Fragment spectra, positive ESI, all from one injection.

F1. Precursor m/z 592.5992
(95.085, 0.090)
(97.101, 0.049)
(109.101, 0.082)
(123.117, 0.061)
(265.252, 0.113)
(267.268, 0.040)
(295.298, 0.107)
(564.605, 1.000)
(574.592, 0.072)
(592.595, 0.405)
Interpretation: The ion is C39H78NO2+. (p = 0.98). Retention time: 65.0 min.
Peak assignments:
  95.085: C7H11+
  97.101: C7H13+
  109.101: C8H13+
  123.117: C9H15+
  265.252: C18H33O+
  295.298: C20H39O+
  564.605: C38H78NO+ loss of CO
  574.592: C39H76NO+ loss of H2O
  592.595: precursor

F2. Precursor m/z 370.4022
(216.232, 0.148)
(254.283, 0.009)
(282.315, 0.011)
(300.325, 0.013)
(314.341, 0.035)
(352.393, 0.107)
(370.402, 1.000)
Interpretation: Ion C24H52NO+, likely [M+H]+ of C24H51NO; structure open. Class: Organonitrogen compounds. (p = 0.82). Retention time: 65.5 min.
Peak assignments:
  216.232: C13H30NO+
  254.283: C17H36N+
  282.315: C19H40N+ loss of C5H12O
  300.325: C19H42NO+ loss of C5H10
  314.341: C20H44NO+ loss of C4H8
  352.393: C24H50N+ loss of H2O
  370.402: precursor

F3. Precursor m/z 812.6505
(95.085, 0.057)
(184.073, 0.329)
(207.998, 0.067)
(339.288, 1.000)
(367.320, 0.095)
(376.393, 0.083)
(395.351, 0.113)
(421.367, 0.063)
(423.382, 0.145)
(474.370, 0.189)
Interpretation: Ion C47H91NO7P+, likely [M+H]+ of C47H90NO7P; structure open. Class: Glycerophospholipids. (p = 0.99). Retention time: 65.7 min.
Peak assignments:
  95.085: C7H11+
  184.073: C5H15NO4P+
  339.288: C21H39O3+
  367.320: C23H43O3+
  376.393: C26H50N+
  395.351: C25H47O3+
  421.367: C27H49O3+
  423.382: C27H51O3+
  474.370: C26H53NO4P+

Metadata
Organism: Homo sapiens
Mass spectrometer: LTQ Orbitrap Velos
Preparation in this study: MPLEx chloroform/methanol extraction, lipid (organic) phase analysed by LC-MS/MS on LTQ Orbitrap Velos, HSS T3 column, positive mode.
Sample metadata: treatment: mock infection; time: 0 h; method: lipidomics, positive mode, HSS T3 column, LTQ Orbitrap Velos; material: primary human microvascular endothelial cells; extract: MPLEx chloroform phase (lipids)
Dataset: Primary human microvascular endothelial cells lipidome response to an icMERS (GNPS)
